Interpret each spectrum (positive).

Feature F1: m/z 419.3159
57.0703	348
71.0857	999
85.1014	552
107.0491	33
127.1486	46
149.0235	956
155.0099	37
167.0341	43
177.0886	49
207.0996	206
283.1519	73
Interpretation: The ion is best explained as C26H43O4+.
Peak assignments: 57.0703 C4H9+ | 71.0857 C5H11+ | 85.1014 C6H13+ | 127.1486 C9H19+ | 149.0235 C8H5O3+ | 167.0341 C8H7O4+

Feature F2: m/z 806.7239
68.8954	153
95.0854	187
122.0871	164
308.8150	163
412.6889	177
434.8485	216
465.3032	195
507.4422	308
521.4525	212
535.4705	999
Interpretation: Likely formula C50H92O6 ([M+NH4]+, ion C50H96NO6+). Likely class: Glycerolipids. Confidence 0.97.
Peak assignments: 95.0854 C7H11+ | 507.4422 C32H59O4+ | 535.4705 C34H63O4+

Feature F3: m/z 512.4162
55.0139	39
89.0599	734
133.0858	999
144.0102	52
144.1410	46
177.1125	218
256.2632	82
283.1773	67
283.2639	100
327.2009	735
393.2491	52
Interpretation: Likely formula C26H54O8 ([M+NH4]+, ion C26H58NO8+). Likely class: Organooxygen compounds. Confidence 0.95.
Ranked candidates for C26H54O8 [M+NH4]+: Dodecylheptaglycol, CCCCCCCCCCCCOCCOCCOCCOCCOCCOCCOCCO: 0.30 | CCCCCCCCCCC(C)OCCOCCOCCOCCOCCOCCOCCO (in silico): 0.05 | not listed: 0.65
Peak assignments: 89.0599 C4H9O2+ | 133.0858 C6H13O3+ | 177.1125 C8H17O4+ | 256.2632 C16H34NO+ | 327.2009 C14H31O8+

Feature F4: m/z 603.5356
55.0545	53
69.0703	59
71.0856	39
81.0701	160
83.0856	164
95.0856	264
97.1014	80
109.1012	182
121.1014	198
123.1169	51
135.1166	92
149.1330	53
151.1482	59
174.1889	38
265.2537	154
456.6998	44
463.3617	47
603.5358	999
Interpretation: Likely formula C39H72O5 ([M+H-H2O]+, ion C39H71O4+). Likely class: Glycerolipids. Confidence 0.97.
Peak assignments: 55.0545 C4H7+ | 69.0703 C5H9+ | 71.0856 C5H11+ | 81.0701 C6H9+ | 83.0856 C6H11+ | 95.0856 C7H11+ | 97.1014 C7H13+ | 109.1012 C8H13+ | 121.1014 C9H13+ | 123.1169 C9H15+ | 135.1166 C10H15+ | 149.1330 C11H17+ | 151.1482 C11H19+ | 265.2537 C18H33O+ | 603.5358 C39H71O4+ (precursor)

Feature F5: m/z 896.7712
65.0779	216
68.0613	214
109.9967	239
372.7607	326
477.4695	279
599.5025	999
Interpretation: triacylglycerol; TG 54:6; C57H98O6; [M+NH4]+. Sum composition; the individual chains are not resolved.
Peak assignments: 599.5025 C39H67O4+

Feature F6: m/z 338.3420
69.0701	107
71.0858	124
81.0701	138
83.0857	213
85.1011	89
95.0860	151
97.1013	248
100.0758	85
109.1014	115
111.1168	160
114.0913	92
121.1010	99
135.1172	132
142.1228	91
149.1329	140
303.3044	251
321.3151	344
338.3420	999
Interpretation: Lipid FA 22:1 amide (C22H43NO, [M+H]+), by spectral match. (fatty acid amide).
Peak assignments: 69.0701 C5H9+ | 71.0858 C5H11+ | 81.0701 C6H9+ | 83.0857 C6H11+ | 85.1011 C6H13+ | 95.0860 C7H11+ | 97.1013 C7H13+ | 100.0758 C5H10NO+ | 109.1014 C8H13+ | 111.1168 C8H15+ | 114.0913 C6H12NO+ | 121.1010 C9H13+ | 135.1172 C10H15+ | 142.1228 C8H16NO+ | 149.1329 C11H17+ | 303.3044 C22H39+ | 321.3151 C22H41O+ | 338.3420 C22H44NO+ (precursor)

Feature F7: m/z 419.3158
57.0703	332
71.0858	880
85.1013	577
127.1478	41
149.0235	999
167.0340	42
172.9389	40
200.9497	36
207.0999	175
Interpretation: Level 4: C26H42O4 | [M+H]+.
Peak assignments: 57.0703 C4H9+ | 71.0858 C5H11+ | 85.1013 C6H13+ | 127.1478 C9H19+ | 149.0235 C8H5O3+ | 167.0340 C8H7O4+

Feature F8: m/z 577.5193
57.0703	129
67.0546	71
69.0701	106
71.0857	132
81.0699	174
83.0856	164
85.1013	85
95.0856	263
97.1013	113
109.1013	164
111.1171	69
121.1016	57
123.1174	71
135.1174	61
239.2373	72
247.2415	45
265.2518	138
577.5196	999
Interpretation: Ion formula probably C37H69O4+.
Peak assignments: 57.0703 C4H9+ | 67.0546 C5H7+ | 69.0701 C5H9+ | 71.0857 C5H11+ | 81.0699 C6H9+ | 83.0856 C6H11+ | 85.1013 C6H13+ | 95.0856 C7H11+ | 97.1013 C7H13+ | 109.1013 C8H13+ | 111.1171 C8H15+ | 121.1016 C9H13+ | 123.1174 C9H15+ | 135.1174 C10H15+ | 239.2373 C16H31O+ | 247.2415 C18H31+ | 265.2518 C18H33O+ | 577.5196 C37H69O4+ (precursor)

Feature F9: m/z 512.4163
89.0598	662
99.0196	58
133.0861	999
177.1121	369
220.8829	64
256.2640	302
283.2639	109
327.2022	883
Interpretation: The ion is C26H58NO8+. Likely class: Organooxygen compounds. Confidence 0.99.
Peak assignments: 89.0598 C4H9O2+ | 133.0861 C6H13O3+ | 177.1121 C8H17O4+ | 256.2640 C16H34NO+ | 327.2022 C14H31O8+

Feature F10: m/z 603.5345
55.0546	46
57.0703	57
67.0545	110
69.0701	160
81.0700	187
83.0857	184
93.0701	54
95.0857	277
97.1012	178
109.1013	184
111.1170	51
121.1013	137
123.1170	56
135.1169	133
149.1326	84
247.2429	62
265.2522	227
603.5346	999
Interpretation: Likely formula C39H72O5 ([M+H-H2O]+, ion C39H71O4+). Likely class: Glycerolipids. Confidence 0.99.
Peak assignments: 55.0546 C4H7+ | 57.0703 C4H9+ | 67.0545 C5H7+ | 69.0701 C5H9+ | 81.0700 C6H9+ | 83.0857 C6H11+ | 93.0701 C7H9+ | 95.0857 C7H11+ | 97.1012 C7H13+ | 109.1013 C8H13+ | 111.1170 C8H15+ | 121.1013 C9H13+ | 123.1170 C9H15+ | 135.1169 C10H15+ | 149.1326 C11H17+ | 247.2429 C18H31+ | 265.2522 C18H33O+ | 603.5346 C39H71O4+ (precursor)

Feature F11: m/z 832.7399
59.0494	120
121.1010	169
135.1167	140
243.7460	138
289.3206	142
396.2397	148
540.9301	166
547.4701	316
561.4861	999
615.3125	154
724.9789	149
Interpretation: Lipid: TG 49:3 (C52H94O6, [M+NH4]+).
Peak assignments: 59.0494 C3H7O+ | 121.1010 C9H13+ | 135.1167 C10H15+ | 396.2397 C21H34NO6+ | 547.4701 C35H63O4+ | 561.4861 C36H65O4+

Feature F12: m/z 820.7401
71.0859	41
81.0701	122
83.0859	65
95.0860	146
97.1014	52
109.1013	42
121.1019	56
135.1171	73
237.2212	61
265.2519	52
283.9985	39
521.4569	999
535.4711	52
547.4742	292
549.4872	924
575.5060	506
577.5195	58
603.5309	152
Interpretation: Level 3: TG 48:2 | C51H94O6 | [M+NH4]+. Only the total of carbons and double bonds is known.
Peak assignments: 71.0859 C5H11+ | 81.0701 C6H9+ | 83.0859 C6H11+ | 95.0860 C7H11+ | 97.1014 C7H13+ | 109.1013 C8H13+ | 121.1019 C9H13+ | 135.1171 C10H15+ | 237.2212 C16H29O+ | 265.2519 C18H33O+ | 521.4569 C33H61O4+ | 535.4711 C34H63O4+ | 547.4742 C35H63O4+ | 549.4872 C35H65O4+ | 575.5060 C37H67O4+ | 577.5195 C37H69O4+

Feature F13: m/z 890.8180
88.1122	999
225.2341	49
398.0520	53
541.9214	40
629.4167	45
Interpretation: The ion is C56H108NO6+. Confidence 0.96.

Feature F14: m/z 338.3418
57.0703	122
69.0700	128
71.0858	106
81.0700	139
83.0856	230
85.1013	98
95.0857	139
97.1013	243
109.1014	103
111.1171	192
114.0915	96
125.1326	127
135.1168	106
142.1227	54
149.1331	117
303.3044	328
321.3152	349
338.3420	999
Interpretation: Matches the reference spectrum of FA 22:1 amide: C22H43NO, ion [M+H]+. Compound class: fatty acid amide.
Peak assignments: 57.0703 C4H9+ | 69.0700 C5H9+ | 71.0858 C5H11+ | 81.0700 C6H9+ | 83.0856 C6H11+ | 85.1013 C6H13+ | 95.0857 C7H11+ | 97.1013 C7H13+ | 109.1014 C8H13+ | 111.1171 C8H15+ | 114.0915 C6H12NO+ | 125.1326 C9H17+ | 135.1168 C10H15+ | 142.1227 C8H16NO+ | 149.1331 C11H17+ | 303.3044 C22H39+ | 321.3152 C22H41O+ | 338.3420 C22H44NO+ (precursor)

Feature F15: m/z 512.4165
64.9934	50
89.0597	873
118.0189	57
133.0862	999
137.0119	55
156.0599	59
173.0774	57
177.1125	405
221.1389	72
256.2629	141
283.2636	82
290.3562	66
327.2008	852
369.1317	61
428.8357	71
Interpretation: Likely formula C26H54O8 ([M+NH4]+, ion C26H58NO8+). Likely class: Organooxygen compounds. Confidence 0.94.
Ranked candidates for C26H54O8 [M+NH4]+: Dodecylheptaglycol, CCCCCCCCCCCCOCCOCCOCCOCCOCCOCCOCCO: 0.30 | CCCCCCCCCCC(C)OCCOCCOCCOCCOCCOCCOCCO (in silico): 0.05 | not listed: 0.65
Peak assignments: 89.0597 C4H9O2+ | 133.0862 C6H13O3+ | 177.1125 C8H17O4+ | 221.1389 C10H21O5+ | 256.2629 C16H34NO+ | 327.2008 C14H31O8+

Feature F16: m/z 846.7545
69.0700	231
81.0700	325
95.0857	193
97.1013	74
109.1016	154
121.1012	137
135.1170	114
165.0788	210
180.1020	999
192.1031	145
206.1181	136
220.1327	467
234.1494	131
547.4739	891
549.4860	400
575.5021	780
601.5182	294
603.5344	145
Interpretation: The ion is C53H100NO6+. Likely class: Glycerolipids. Confidence 1.00.
Peak assignments: 69.0700 C5H9+ | 81.0700 C6H9+ | 95.0857 C7H11+ | 97.1013 C7H13+ | 109.1016 C8H13+ | 121.1012 C9H13+ | 135.1170 C10H15+ | 165.0788 C9H11NO2+• | 180.1020 C10H14NO2+ | 206.1181 C12H16NO2+ | 220.1327 C13H18NO2+ | 234.1494 C14H20NO2+ | 547.4739 C35H63O4+ | 549.4860 C35H65O4+ | 575.5021 C37H67O4+ | 601.5182 C39H69O4+ | 603.5344 C39H71O4+

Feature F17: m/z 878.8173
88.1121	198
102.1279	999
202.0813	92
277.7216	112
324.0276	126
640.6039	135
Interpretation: The ion is C55H108NO6+. Confidence 0.95.

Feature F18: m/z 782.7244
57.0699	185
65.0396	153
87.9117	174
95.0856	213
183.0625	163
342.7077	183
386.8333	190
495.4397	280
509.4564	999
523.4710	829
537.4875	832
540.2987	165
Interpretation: Lipid: TG 45:0 (C48H92O6, [M+NH4]+). Sum composition; the individual chains are not resolved.
Peak assignments: 57.0699 C4H9+ | 65.0396 C5H5+ | 95.0856 C7H11+ | 495.4397 C31H59O4+ | 509.4564 C32H61O4+ | 523.4710 C33H63O4+ | 537.4875 C34H65O4+

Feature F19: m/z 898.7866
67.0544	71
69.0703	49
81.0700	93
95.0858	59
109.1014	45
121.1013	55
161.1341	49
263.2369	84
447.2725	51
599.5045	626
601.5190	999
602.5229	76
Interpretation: [M+NH4]+ of TG 54:5, C57H100O6 (rule-based lipid annotation). Sum composition; the individual chains are not resolved.
Peak assignments: 67.0544 C5H7+ | 69.0703 C5H9+ | 81.0700 C6H9+ | 95.0858 C7H11+ | 109.1014 C8H13+ | 121.1013 C9H13+ | 263.2369 C18H31O+ | 447.2725 C26H39O6+ | 599.5045 C39H67O4+ | 601.5190 C39H69O4+

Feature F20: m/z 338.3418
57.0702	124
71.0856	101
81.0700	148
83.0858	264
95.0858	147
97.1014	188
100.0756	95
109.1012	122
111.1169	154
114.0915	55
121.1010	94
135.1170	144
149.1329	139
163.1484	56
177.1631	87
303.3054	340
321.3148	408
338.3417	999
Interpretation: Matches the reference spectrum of FA 22:1 amide: C22H43NO, ion [M+H]+. Belongs to fatty acid amide.
Peak assignments: 57.0702 C4H9+ | 71.0856 C5H11+ | 81.0700 C6H9+ | 83.0858 C6H11+ | 95.0858 C7H11+ | 97.1014 C7H13+ | 100.0756 C5H10NO+ | 109.1012 C8H13+ | 111.1169 C8H15+ | 114.0915 C6H12NO+ | 121.1010 C9H13+ | 135.1170 C10H15+ | 149.1329 C11H17+ | 163.1484 C12H19+ | 177.1631 C13H21+ | 303.3054 C22H39+ | 321.3148 C22H41O+ | 338.3417 C22H44NO+ (precursor)

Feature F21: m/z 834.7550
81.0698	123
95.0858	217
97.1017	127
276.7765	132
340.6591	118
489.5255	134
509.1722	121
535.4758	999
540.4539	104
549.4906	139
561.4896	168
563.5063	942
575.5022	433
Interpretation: [M+NH4]+ of TG 49:2, C52H96O6 (rule-based lipid annotation). Sum composition; the individual chains are not resolved.
Peak assignments: 81.0698 C6H9+ | 95.0858 C7H11+ | 97.1017 C7H13+ | 549.4906 C35H65O4+ | 561.4896 C36H65O4+ | 563.5063 C36H67O4+ | 575.5022 C37H67O4+

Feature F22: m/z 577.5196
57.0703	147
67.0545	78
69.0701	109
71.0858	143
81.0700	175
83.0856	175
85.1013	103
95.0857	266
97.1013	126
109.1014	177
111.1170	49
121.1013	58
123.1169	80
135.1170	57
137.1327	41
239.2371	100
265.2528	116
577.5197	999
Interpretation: The ion is C37H69O4+. Likely class: Glycerolipids. Confidence 1.00.
Peak assignments: 57.0703 C4H9+ | 67.0545 C5H7+ | 69.0701 C5H9+ | 71.0858 C5H11+ | 81.0700 C6H9+ | 83.0856 C6H11+ | 85.1013 C6H13+ | 95.0857 C7H11+ | 97.1013 C7H13+ | 109.1014 C8H13+ | 111.1170 C8H15+ | 121.1013 C9H13+ | 123.1169 C9H15+ | 135.1170 C10H15+ | 137.1327 C10H17+ | 239.2371 C16H31O+ | 265.2528 C18H33O+ | 577.5197 C37H69O4+ (precursor)

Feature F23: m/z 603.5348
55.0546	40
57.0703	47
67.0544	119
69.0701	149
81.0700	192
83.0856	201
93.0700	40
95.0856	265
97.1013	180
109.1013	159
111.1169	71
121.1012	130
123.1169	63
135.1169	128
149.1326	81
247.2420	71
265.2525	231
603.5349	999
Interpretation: The ion is C39H71O4+. Likely class: Glycerolipids. Confidence 1.00.
Peak assignments: 55.0546 C4H7+ | 57.0703 C4H9+ | 67.0544 C5H7+ | 69.0701 C5H9+ | 81.0700 C6H9+ | 83.0856 C6H11+ | 93.0700 C7H9+ | 95.0856 C7H11+ | 97.1013 C7H13+ | 109.1013 C8H13+ | 111.1169 C8H15+ | 121.1012 C9H13+ | 123.1169 C9H15+ | 135.1169 C10H15+ | 149.1326 C11H17+ | 247.2420 C18H31+ | 265.2525 C18H33O+ | 603.5349 C39H71O4+ (precursor)

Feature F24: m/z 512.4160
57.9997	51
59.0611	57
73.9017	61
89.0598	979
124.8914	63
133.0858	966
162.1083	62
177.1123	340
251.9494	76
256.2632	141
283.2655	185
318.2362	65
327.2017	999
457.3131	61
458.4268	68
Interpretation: Likely formula C26H54O8 ([M+NH4]+, ion C26H58NO8+). Likely class: Organooxygen compounds. Confidence 0.93.
Ranked candidates for C26H54O8 [M+NH4]+: Dodecylheptaglycol, CCCCCCCCCCCCOCCOCCOCCOCCOCCOCCOCCO: 0.30 | CCCCCCCCCCC(C)OCCOCCOCCOCCOCCOCCOCCO (in silico): 0.05 | not listed: 0.65
Peak assignments: 89.0598 C4H9O2+ | 133.0858 C6H13O3+ | 177.1123 C8H17O4+ | 256.2632 C16H34NO+ | 327.2017 C14H31O8+

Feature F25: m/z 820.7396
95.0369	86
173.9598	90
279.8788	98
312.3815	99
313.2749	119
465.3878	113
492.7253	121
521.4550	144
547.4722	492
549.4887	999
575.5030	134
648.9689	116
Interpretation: Level 3: TG 48:2 | C51H94O6 | [M+NH4]+.
Peak assignments: 313.2749 C19H37O3+ | 521.4550 C33H61O4+ | 547.4722 C35H63O4+ | 549.4887 C35H65O4+ | 575.5030 C37H67O4+

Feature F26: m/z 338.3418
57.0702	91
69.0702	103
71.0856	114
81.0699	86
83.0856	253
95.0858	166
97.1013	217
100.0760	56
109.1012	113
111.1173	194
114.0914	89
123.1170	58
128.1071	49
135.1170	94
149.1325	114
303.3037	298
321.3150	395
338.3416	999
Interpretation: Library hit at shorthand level: FA 22:1 amide | C22H43NO | [M+H]+. Compound class: fatty acid amide.
Peak assignments: 57.0702 C4H9+ | 69.0702 C5H9+ | 71.0856 C5H11+ | 81.0699 C6H9+ | 83.0856 C6H11+ | 95.0858 C7H11+ | 97.1013 C7H13+ | 100.0760 C5H10NO+ | 109.1012 C8H13+ | 111.1173 C8H15+ | 114.0914 C6H12NO+ | 123.1170 C9H15+ | 128.1071 C7H14NO+ | 135.1170 C10H15+ | 149.1325 C11H17+ | 303.3037 C22H39+ | 321.3150 C22H41O+ | 338.3416 C22H44NO+ (precursor)

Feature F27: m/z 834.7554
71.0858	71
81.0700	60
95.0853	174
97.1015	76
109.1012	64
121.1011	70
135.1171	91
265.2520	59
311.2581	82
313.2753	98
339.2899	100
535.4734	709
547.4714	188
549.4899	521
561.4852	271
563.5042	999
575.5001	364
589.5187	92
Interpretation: Level 3: TG 49:2 | C52H96O6 | [M+NH4]+. Sum composition; the individual chains are not resolved.
Peak assignments: 71.0858 C5H11+ | 81.0700 C6H9+ | 95.0853 C7H11+ | 97.1015 C7H13+ | 109.1012 C8H13+ | 121.1011 C9H13+ | 135.1171 C10H15+ | 265.2520 C18H33O+ | 311.2581 C19H35O3+ | 313.2753 C19H37O3+ | 339.2899 C21H39O3+ | 535.4734 C34H63O4+ | 547.4714 C35H63O4+ | 549.4899 C35H65O4+ | 563.5042 C36H67O4+ | 589.5187 C38H69O4+

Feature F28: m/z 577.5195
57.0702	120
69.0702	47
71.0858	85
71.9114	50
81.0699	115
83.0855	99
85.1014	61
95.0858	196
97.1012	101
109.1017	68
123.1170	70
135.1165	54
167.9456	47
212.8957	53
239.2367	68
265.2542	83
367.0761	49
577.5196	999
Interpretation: The ion is C37H69O4+. Likely class: Glycerolipids. Confidence 1.00.
Peak assignments: 57.0702 C4H9+ | 69.0702 C5H9+ | 71.0858 C5H11+ | 81.0699 C6H9+ | 83.0855 C6H11+ | 85.1014 C6H13+ | 95.0858 C7H11+ | 97.1012 C7H13+ | 109.1017 C8H13+ | 123.1170 C9H15+ | 135.1165 C10H15+ | 239.2367 C16H31O+ | 577.5196 C37H69O4+ (precursor)

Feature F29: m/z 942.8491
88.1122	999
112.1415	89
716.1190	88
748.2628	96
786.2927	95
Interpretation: The ion is C60H112NO6+. Likely class: Glycerolipids. Confidence 0.93.

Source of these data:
Organism: Homo sapiens
Mass spectrometer: Thermo Q Exactive Orbitrap
Sample metadata: material: LNCaP AI cells; method: positive polarity, reversed-phase C18; extract: butanol-methanol (1:1); strain: LNCaP AI; chromatography: Reversed phase; Acquity CSH C18 (100 x 2.1mm, 1.7um)
Project: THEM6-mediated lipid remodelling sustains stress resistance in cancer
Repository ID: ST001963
